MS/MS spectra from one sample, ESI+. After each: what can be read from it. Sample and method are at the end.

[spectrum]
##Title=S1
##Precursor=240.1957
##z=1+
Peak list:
55.0548 <105> (C4H7+ loss of C10H19NO2)
57.0341 <59> (C3H5O+ loss of C11H21NO)
57.0705 <54> (C4H9+ loss of C10H17NO2)
67.0549 <342> (C5H7+ loss of C9H19NO2)
69.0703 <125> (C5H9+ loss of C9H17NO2)
79.0546 <116> (C6H7+ loss of C8H19NO2)
81.0705 <491> (C6H9+ loss of C8H17NO2)
83.0860 <137> (C6H11+ loss of C8H15NO2)
90.0342 <56>
93.0700 <184> (C7H9+ loss of C7H17NO2)
95.0859 <999> (C7H11+ loss of C7H15NO2)
97.0655 <58> (C6H9O+ loss of C8H17NO)
97.1011 <63> (C7H13+ loss of C7H13NO2)
107.0855 <155> (C8H11+ loss of C6H15NO2)
109.1013 <237> (C8H13+ loss of C6H13NO2)
121.1014 <285> (C9H13+ loss of C5H13NO2)
135.1166 <130> (C10H15+ loss of C4H11NO2)
145.1011 <96> (C11H13+ loss of C3H13NO2)
149.1322 <76> (C11H17+ loss of C3H9NO2)
158.1535 <61> (C9H20NO+ loss of C5H6O)
177.1635 <84> (C13H21+ loss of CH5NO2)
187.1468 <78>
223.1682 <123>
240.1955 <116> (C14H26NO2+ (precursor))
Call: Composition C14H26NO2+; not identified further. Confidence 0.99. RT 473 s.

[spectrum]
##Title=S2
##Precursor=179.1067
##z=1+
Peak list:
57.0706 <619> (C4H9+ loss of C7H6O2)
81.0702 <41> (C6H9+ loss of C5H6O2)
91.0549 <24>
93.0701 <24>
95.0495 <47> (C6H7O+ loss of C5H8O)
95.0863 <46> (C7H11+ loss of C4H4O2)
105.0700 <43> (C8H9+ loss of C3H6O2)
109.1013 <42> (C8H13+ loss of C3H2O2)
119.0857 <39> (C9H11+ loss of C2H4O2)
121.1013 <37> (C9H13+ loss of C2H2O2)
123.0446 <180> (C7H7O2+ loss of C4H8)
123.0803 <27> (C8H11O+ loss of C3H4O)
133.1010 <69> (C10H13+ loss of CH2O2)
137.0957 <41> (C9H13O+ loss of C2H2O)
138.0428 <23>
155.9752 <32>
160.8855 <23>
161.0960 <54> (C11H13O+ loss of H2O)
164.0395 <24>
171.0137 <37>
179.1066 <999> (C11H15O2+ (precursor))
Call: Ion C11H15O2+, likely [M+H]+ of C11H14O2; structure open. Confidence 0.96. RT 481 s.
Chance of each structure for C11H14O2 [M+H]+: 4-tert-Butylbenzoic acid, CC(C)(C)c1ccc(C(=O)O)cc1: 0.06; 5-tert-butyl-1,3-benzodioxole, CC(C)(C)c1ccc2c(c1)OCO2: 0.04; not listed: 0.90

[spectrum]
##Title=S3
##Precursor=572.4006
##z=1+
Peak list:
57.0341 <53> (C3H5O+)
59.0498 <999> (C3H7O+)
73.0291 <19>
73.0654 <30>
74.0968 <52>
85.0651 <31>
89.0601 <28>
99.0803 <17>
101.0960 <15>
103.0756 <152> (C5H11O2+)
115.0750 <20>
117.0543 <37>
117.0911 <104> (C6H13O2+)
131.0703 <626> (C6H11O3+)
161.9871 <13>
175.1330 <22>
223.8163 <26>
257.7664 <13>
514.6006 <14>
Call: Ion C27H58NO11+, likely [M+NH4]+ of C27H54O11; structure open. Confidence 0.97. RT 469 s.
Chance of each structure for C27H54O11 [M+NH4]+: CC(O)COC(C)COC(C)COC(C)COC(C)COC(C)COC(C)COC(C)COC(C)C(=O)O (in silico): 0.10; CC(O)COC(C)COC(C)COC(C)C(=O)OC(C)COC(C)COC(C)COC(C)COC(C)CO: 0.08; CC(O)COC(C)COC(C)COC(C)COC(C)COC(C)COC(C)COC(C)COCCC(=O)O: 0.07; not listed: 0.75

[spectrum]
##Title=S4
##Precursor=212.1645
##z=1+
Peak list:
50.9607 <25>
55.0549 <61> (C4H7+ loss of C8H15NO2)
69.0705 <404> (C5H9+ loss of C7H13NO2)
73.0301 <23>
84.0449 <834> (C4H6NO+ loss of C8H16O)
85.0291 <70> (C4H5O2+ loss of C8H17N)
183.1549 <31>
212.1646 <999> (C12H22NO2+ (precursor))
Call: Composition C12H22NO2+; not identified further. Confidence 0.99. RT 475 s.

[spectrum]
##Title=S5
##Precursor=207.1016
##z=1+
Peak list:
65.9211 <43>
72.9539 <37>
81.0705 <54> (C6H9+ loss of C6H6O3)
91.0546 <108> (C7H7+ loss of C5H8O3)
105.0702 <81> (C8H9+ loss of C4H6O3)
107.0856 <54> (C8H11+ loss of C4H4O3)
109.1017 <60> (C8H13+ loss of C4H2O3)
115.0544 <224> (C9H7+ loss of C3H8O3)
115.9645 <225>
119.0858 <220> (C9H11+ loss of C3H4O3)
129.0701 <63> (C10H9+ loss of C2H6O3)
132.0081 <35>
133.1008 <62> (C10H13+ loss of C2H2O3)
133.9746 <58>
143.0495 <145> (C10H7O+ loss of C2H8O2)
147.0805 <295> (C10H11O+ loss of C2H4O2)
147.1171 <110>
161.1313 <38>
163.0760 <46> (C10H11O2+ loss of C2H4O)
175.0754 <502> (C11H11O2+ loss of CH4O)
179.1057 <41>
189.0909 <60> (C12H13O2+ loss of H2O)
189.1640 <62>
207.1017 <999> (C12H15O3+ (precursor))
Call: Composition C12H15O3+; not identified further. Confidence 1.00. RT 477 s.
Chance of each structure for C12H16O4 [M+H-H2O]+: COc1cc(C=CC(C)O)cc(OC)c1O (in silico): 0.13; not listed: 0.87

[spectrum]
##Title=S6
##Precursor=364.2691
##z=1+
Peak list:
57.0342 <999> (C3H5O+)
59.0500 <90> (C3H7O+)
61.0274 <59>
69.0707 <66> (C5H9+)
74.0970 <143>
84.0092 <45>
99.0807 <144> (C6H11O+)
103.9544 <45>
115.0756 <174> (C6H11O2+)
157.1223 <156> (C9H17O2+)
175.2258 <47>
221.1904 <100> (C15H25O+ loss of C3H13NO5)
267.0656 <46>
304.2361 <48>
Call: Ion C18H38NO6+, likely [M+NH4]+ of C18H34O6; structure open. Confidence 0.92. RT 474 s.

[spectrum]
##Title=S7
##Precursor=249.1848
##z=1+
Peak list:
57.0706 <154> (C4H9+ loss of C12H16O2)
59.0498 <185> (C3H7O+ loss of C13H18O)
69.0705 <64> (C5H9+ loss of C11H16O2)
83.0495 <124> (C5H7O+ loss of C11H18O)
85.0653 <850> (C5H9O+ loss of C11H16O)
95.0859 <93> (C7H11+ loss of C9H14O2)
99.0808 <547> (C6H11O+ loss of C10H14O)
107.0858 <270> (C8H11+ loss of C8H14O2)
109.1014 <83> (C8H13+ loss of C8H12O2)
119.0857 <84> (C9H11+ loss of C7H14O2)
121.1013 <426> (C9H13+ loss of C7H12O2)
123.0806 <151> (C8H11O+ loss of C8H14O)
123.1171 <109> (C9H15+ loss of C7H10O2)
133.1013 <152> (C10H13+ loss of C6H12O2)
137.0959 <90> (C9H13O+ loss of C7H12O)
147.1169 <163> (C11H15+ loss of C5H10O2)
151.1117 <382> (C10H15O+ loss of C6H10O)
165.1273 <999> (C11H17O+ loss of C5H8O)
173.1320 <71> (C13H17+ loss of C3H8O2)
175.1119 <69> (C12H15O+ loss of C4H10O)
189.1277 <67> (C13H17O+ loss of C3H8O)
189.1633 <139> (C14H21+ loss of C2H4O2)
191.1429 <137> (C13H19O+ loss of C3H6O)
203.1794 <64> (C15H23+ loss of CH2O2)
205.1589 <148> (C14H21O+ loss of C2H4O)
207.1736 <80> (C14H23O+ loss of C2H2O)
231.1739 <176> (C16H23O+ loss of H2O)
249.1848 <779> (C16H25O2+ (precursor))
Call: Ion C16H25O2+, likely [M+H]+ of C16H24O2; structure open. Confidence 0.84. RT 466 s.

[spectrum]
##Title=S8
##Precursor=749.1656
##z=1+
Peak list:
63.0033 <52>
171.0116 <288> (C7H7O3S+)
221.9017 <102>
221.9237 <47>
233.2093 <47>
236.1066 <47> (C16H14NO+)
272.0376 <193> (C14H10NO3S+)
284.1429 <131> (C21H18N+)
299.8098 <58>
303.3320 <58>
306.0800 <246> (C15H16NO4S+)
312.1619 <108> (C22H20N2+•)
381.0085 <48>
425.8316 <49>
458.0713 <200> (C26H20NOS3+)
483.1703 <56>
563.1303 <145>
579.1595 <108>
719.1408 <45>
749.1655 <999> (C37H37N2O9S3+ (precursor))
Call: Level 3: C37H37N2O9S3 | [M]+ | Acid Blue 9 or isomer | CCN(Cc1cccc(S(=O)(=O)O)c1)c1ccc(C(=C2C=CC(=[N+](CC)Cc3cccc(S(=O)(=O)O)c3)C=C2)c2ccccc2S(=O)(=O)O)cc1. Class: Benzenoids / Benzene and substituted derivatives. RT 467 s.

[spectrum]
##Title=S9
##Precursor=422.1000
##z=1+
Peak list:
74.0969 <47> (C4H12N+)
219.7542 <21>
230.0372 <10>
258.0315 <221> (C14H9ClNO2+ loss of C6H12O5)
286.0263 <999> (C15H9ClNO3+ loss of C5H12O4)
314.0573 <12>
318.0525 <217> (C16H13ClNO4+ loss of C4H8O3)
346.0840 <31>
376.0575 <52>
422.0999 <42> (C20H21ClNO7+ (precursor))
Call: C20H20ClNO7, seen as [M+H]+; assigned to O-Des[2-aminoethyl]-O-carboxymethyl dehydroamlodipine, CCOC(=O)c1c(COCC(=O)O)nc(C)c(C(=O)OC)c1-c1ccccc1Cl. Likely class: Benzene and substituted derivatives. Confidence 0.95. RT 473 s.
Chance of each structure for C20H20ClNO7 [M+H]+: O-Des[2-aminoethyl]-O-carboxymethyl dehydroamlodipine, CCOC(=O)c1c(COCC(=O)O)nc(C)c(C(=O)OC)c1-c1ccccc1Cl: 0.95; not listed: 0.05

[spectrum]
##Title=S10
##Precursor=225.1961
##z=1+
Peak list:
55.0550 <34> (C4H7+ loss of C9H18N2O)
61.0403 <137>
81.0706 <6>
83.0860 <136> (C6H11+ from *C1CCCCC1)
95.0858 <6>
100.1124 <561> (C6H14N+ from *NC1CCCCC1)
143.1179 <166> (C7H15N2O+ from *NC(=O)NC1CCCCC1)
155.0854 <6>
169.1009 <6>
217.2499 <27>
225.1960 <999> (C13H25N2O+ (precursor))
Call: C13H24N2O, seen as [M+H]+; assigned to Dicyclohexylurea, O=C(NC1CCCCC1)NC1CCCCC1. Likely class: Organic carbonic acids and derivatives. Confidence 0.99. RT 475 s.
Chance of each structure for C13H24N2O [M+H]+: Dicyclohexylurea, O=C(NC1CCCCC1)NC1CCCCC1: 0.99; not listed: 0.01

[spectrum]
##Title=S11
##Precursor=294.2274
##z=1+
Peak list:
55.0550 <125> (C4H7+)
56.0419 <33>
57.0705 <417> (C4H9+)
72.0447 <36>
73.0654 <144> (C4H9O+)
83.0860 <66> (C6H11+)
89.0601 <999> (C4H9O2+)
101.0963 <236> (C6H13O+ loss of C8H19NO4)
117.0912 <70> (C6H13O2+ loss of C8H19NO3)
145.1224 <127> (C8H17O2+ loss of C6H15NO3)
160.8974 <35>
171.1380 <108>
209.0408 <34>
219.2807 <130>
Call: Composition C14H32NO5+; not identified further. Confidence 0.99. RT 471 s.
Chance of each structure: 1-[2-[2-[2-(2-ethenoxyethoxy)ethoxy]ethoxy]ethoxy]butane, C=COCCOCCOCCOCCOCCCC as [M+NH4]+: 0.48; 2-[2-[2-[2-(2-butoxyethoxy)ethoxy]ethoxy]ethoxy]ethanamine, CCCCOCCOCCOCCOCCOCCN as [M+H]+: 0.06; not listed: 0.46

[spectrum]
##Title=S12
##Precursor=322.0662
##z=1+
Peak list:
74.0972 <30>
125.0154 <46> (C7H6Cl+ chlorobenzyl)
134.9011 <19>
152.0260 <300> (C8H7ClN+ loss of C8H10O2S)
154.0414 <24> (C8H9ClN+ loss of C8H8O2S)
155.0257 <234> (C8H8ClO+ loss of C8H9NOS)
183.0207 <278> (C9H8ClO2+ from *C(C(=O)OC)c1ccccc1Cl)
184.0523 <999> (C9H11ClNO+ loss of C7H6OS)
212.0231 <21>
212.0472 <958> (C10H11ClNO2+ loss of C6H6S)
212.0705 <39>
217.1815 <42>
217.2074 <101>
218.0990 <19>
232.2136 <18>
299.0618 <65>
303.3176 <42>
303.3524 <21>
322.0659 <125> (C16H17ClNO2S+ (precursor))
Call: Level 2: Clopidogrel | C16H16ClNO2S | [M+H]+ | COC(=O)C(c1ccccc1Cl)N1CCc2sccc2C1. Class: Organic acids and derivatives > Carboxylic acids and derivatives. RT 470 s.

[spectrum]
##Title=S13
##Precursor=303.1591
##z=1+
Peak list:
81.0702 <92> (C6H9+)
91.0546 <41> (C7H7+)
95.0859 <69> (C7H11+)
107.0853 <78> (C8H11+ loss of C10H12O4)
109.1011 <62> (C8H13+ loss of C10H10O4)
119.0853 <54> (C9H11+ loss of C9H12O4)
133.1008 <59> (C10H13+ loss of C8H10O4)
135.0802 <41> (C9H11O+ loss of C9H12O3)
143.0865 <40>
145.1008 <37>
147.1162 <68> (C11H15+ loss of C7H8O4)
157.1012 <130> (C12H13+ loss of C6H10O4)
159.1170 <52> (C12H15+ loss of C6H8O4)
169.1000 <45>
173.1332 <47> (C13H17+ loss of C5H6O4)
185.1320 <40>
189.0910 <35>
197.1318 <43> (C15H17+ loss of C3H6O4)
211.1478 <74> (C16H19+ loss of C2H4O4)
218.2587 <186>
225.1269 <119> (C16H17O+ loss of C2H6O3)
229.1587 <44> (C16H21O+ loss of C2H2O3)
257.1536 <123> (C17H21O2+ loss of CH2O2)
257.1881 <35>
270.1248 <100>
285.1486 <999> (C18H21O3+ loss of H2O)
285.1836 <92>
303.1577 <554> (C18H23O4+ (precursor))
Call: Composition C18H23O4+; not identified further. Confidence 1.00. RT 478 s.

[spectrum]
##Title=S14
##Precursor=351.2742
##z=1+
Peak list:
55.0548 <34>
57.0706 <217> (C4H9+)
59.0498 <999> (C3H7O+)
69.0703 <60> (C5H9+)
70.0373 <26>
80.9777 <26>
81.0702 <32>
99.8685 <29>
101.0960 <78> (C6H13O+)
103.0751 <101> (C5H11O2+)
115.1117 <93> (C7H15O+)
121.1015 <39>
127.8736 <31>
133.1010 <43> (C10H13+)
145.0998 <45>
211.1404 <31>
Call: Ion C18H39O6+, likely [M+H]+ of C18H38O6; structure open. Likely class: Organooxygen compounds. Confidence 0.92. RT 486 s.
Chance of each structure for C18H38O6 [M+H]+: CCCOCC(C)OCC(C)OCC(C)OCC(C)OCC(C)O: 0.07; CCCCOCCOCCOCCOCCOCCOCCCC: 0.05; not listed: 0.88

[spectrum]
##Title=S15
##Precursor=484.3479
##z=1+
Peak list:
59.0497 <117> (C3H7O+)
74.0971 <222>
98.9834 <43>
101.0601 <999> (C5H9O2+)
220.9672 <74>
220.9881 <72>
303.3259 <59>
463.2657 <46>
Call: Composition C23H50NO9+; not identified further. Confidence 0.99. RT 479 s.

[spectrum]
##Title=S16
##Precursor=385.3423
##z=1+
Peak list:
57.0705 <26>
58.9262 <10>
71.0861 <49> (C5H11+)
74.0605 <49> (C3H8NO+)
74.0970 <18>
81.0704 <12>
84.0451 <65> (C4H6NO+)
95.0860 <17>
102.0554 <71> (C4H8NO2+)
105.0704 <12>
116.0708 <850> (C5H10NO2+)
119.0851 <14>
121.1006 <15>
214.1801 <999> (C12H24NO2+ loss of C10H21NO)
217.9472 <34>
217.9731 <36>
227.2113 <15>
303.3261 <17>
325.3215 <54> (C20H41N2O+ loss of C2H4O2)
385.3422 <115> (C22H45N2O3+ (precursor))
Call: Ion C22H45N2O3+, likely [M+H]+ of C22H44N2O3; structure open. Likely class: Organonitrogen compounds. Confidence 0.99. RT 467 s.

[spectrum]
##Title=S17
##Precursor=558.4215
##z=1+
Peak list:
54.0456 <23>
57.0341 <114> (C3H5O+)
59.0498 <999> (C3H7O+)
74.0969 <82>
98.1086 <21>
99.0806 <30>
102.9503 <21>
109.0853 <19>
115.8983 <21>
117.0913 <190> (C6H13O2+)
136.9286 <20>
175.1323 <36>
220.1508 <84>
273.0099 <20>
310.9187 <24>
Call: C27H56O10, seen as [M+NH4]+; assigned to PPG (9), CC(O)COC(C)COC(C)COC(C)COC(C)COC(C)COC(C)COC(C)COC(C)CO. Likely class: Organooxygen compounds. Confidence 0.95. RT 469 s.
Chance of each structure for C27H56O10 [M+NH4]+: PPG (9), CC(O)COC(C)COC(C)COC(C)COC(C)COC(C)COC(C)COC(C)COC(C)CO: 0.95; not listed: 0.05

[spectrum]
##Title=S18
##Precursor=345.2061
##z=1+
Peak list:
69.0705 <71> (C5H9+)
81.0704 <89> (C6H9+)
84.0888 <57>
95.0852 <75> (C7H11+)
107.0857 <153> (C8H11+)
119.0857 <73> (C9H11+)
133.0648 <200> (C9H9O+)
143.0858 <132> (C11H11+)
145.0646 <248> (C10H9O+)
157.1012 <74> (C12H13+ loss of C9H16O4)
159.0807 <432> (C11H11O+ loss of C10H18O3)
159.1164 <134> (C12H15+ loss of C9H14O4)
173.0960 <164> (C12H13O+ loss of C9H16O3)
185.1323 <130> (C14H17+ loss of C7H12O4)
199.1120 <511> (C14H15O+ loss of C7H14O3)
211.1096 <101>
217.1222 <215> (C14H17O2+ loss of C7H12O2)
229.1216 <66> (C15H17O2+ loss of C6H12O2)
239.1430 <388> (C17H19O+ loss of C4H10O3)
267.1386 <95> (C18H19O2+ loss of C3H10O2)
273.1487 <77> (C17H21O3+ loss of C4H8O)
281.1898 <99> (C20H25O+ loss of CH2O2 + H2O)
285.1478 <353>
299.1629 <170>
303.3159 <69>
327.1572 <100>
327.1957 <999> (C21H27O3+ loss of H2O)
345.2043 <400> (C21H29O4+ (precursor))
Call: Ion C21H29O4+, likely [M+H]+ of C21H28O4; structure open. Confidence 0.74. RT 481 s.
Chance of each structure for C21H28O4 [M+H]+: Methyl 15-hydroxy-7-oxodehydroabietate, COC(=O)C1(C)CCCC2(C)c3ccc(C(C)(C)O)cc3C(=O)CC12: 0.08; CC(C)c1cc2c(cc1C(=O)O)C1(C)CCCC(C)(C(=O)O)C1CC2: 0.07; CC12CCC3c4ccc(O)cc4CCC3C1C(CCC(=O)O)CC2O: 0.04; CCC(C)(O)c1ccc2c(c1)C(=O)CC1C(C)(C(=O)O)CCCC21C (in silico): 0.03; not listed: 0.78

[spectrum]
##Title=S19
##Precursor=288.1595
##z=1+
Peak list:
58.0656 <11>
60.0813 <19>
69.0705 <58> (C5H9+)
84.0812 <37>
86.0970 <88> (C5H12N+)
89.0679 <13>
112.0759 <71> (C6H10NO+ loss of C11H12O2)
115.0543 <32>
137.0598 <263> (C8H9O2+ loss of C9H13NO)
143.0492 <75> (C10H7O+ loss of C7H15NO2)
145.0661 <13>
147.0808 <22>
151.0988 <14>
160.0513 <31>
161.0598 <31>
171.0441 <56> (C11H7O2+ loss of C6H15NO)
175.0753 <56> (C11H11O2+ loss of C6H11NO)
185.0964 <12>
188.0467 <21>
196.9298 <14>
203.0702 <999> (C12H11O3+ loss of C5H11N)
224.0971 <13>
262.9214 <11>
288.1594 <318> (C17H22NO3+ (precursor))
Call: Composition C17H22NO3+; not identified further. Likely class: Phenols. Confidence 1.00. RT 469 s.

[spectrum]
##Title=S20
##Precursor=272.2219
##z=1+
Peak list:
57.0706 <173> (C4H9+)
69.0706 <12>
71.0861 <145> (C5H11+)
97.0652 <18>
114.0916 <999> (C6H12NO+ loss of C9H18O2)
115.0755 <34>
132.1020 <180> (C6H14NO2+ loss of C9H16O)
141.1275 <36>
272.2228 <16> (C15H30NO3+ (precursor))
Call: Ion C15H30NO3+, likely [M+H]+ of C15H29NO3; structure open. Likely class: Fatty Acyls. Confidence 0.99. RT 477 s.
Chance of each structure for C15H29NO3 [M+H]+: 6-(7-methyloctanoylamino)hexanoic acid, CC(C)CCCCCC(=O)NCCCCCC(=O)O: 0.10; not listed: 0.90

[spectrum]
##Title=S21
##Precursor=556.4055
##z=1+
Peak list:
55.0553 <31>
57.0343 <188> (C3H5O+)
59.0498 <999> (C3H7O+)
69.0706 <56> (C5H9+)
74.0971 <77>
87.0447 <35>
89.0603 <53> (C4H9O2+)
97.0652 <140> (C6H9O+)
105.1002 <30>
115.0756 <522> (C6H11O2+)
117.0914 <188> (C6H13O2+)
151.1972 <33>
269.8384 <30>
303.3242 <59>
383.3929 <33>
409.6577 <31>
513.7997 <32>
547.2381 <34>
Call: Ion C27H58NO10+, likely [M+NH4]+ of C27H54O10; structure open. Likely class: Organooxygen compounds. Confidence 0.93. RT 480 s.
Chance of each structure for C27H54O10 [M+NH4]+: CC(O)COC(C)COC(C)COC(C)COC(C)COC(C)COC(C)COC(C)COCC1CO1 (in silico): 0.11; CC(CO)OCC(C)OCC(C)OCC(C)OCC(C)OCC(C)OCC(C)OCC(C)OCC1CO1 (in silico): 0.03; not listed: 0.86

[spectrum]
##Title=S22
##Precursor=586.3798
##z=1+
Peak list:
57.0341 <58> (C3H5O+)
59.0498 <999> (C3H7O+)
68.0026 <46>
74.0970 <157>
87.0447 <385> (C4H7O2+)
103.0755 <133> (C5H11O2+)
105.9650 <44>
117.0911 <96> (C6H13O2+)
131.0703 <690> (C6H11O3+)
149.8685 <46>
283.3542 <45>
565.4555 <50>
Call: Ion C27H56NO12+, likely [M+NH4]+ of C27H52O12; structure open. Confidence 0.93. RT 467 s.

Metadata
Source given for the study: environmental samples
Instrument: Q Exactive HF
Preparation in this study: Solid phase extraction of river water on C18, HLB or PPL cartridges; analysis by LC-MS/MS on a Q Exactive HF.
Extract: C18 solid phase extraction
Material: river water dissolved organic matter
Study: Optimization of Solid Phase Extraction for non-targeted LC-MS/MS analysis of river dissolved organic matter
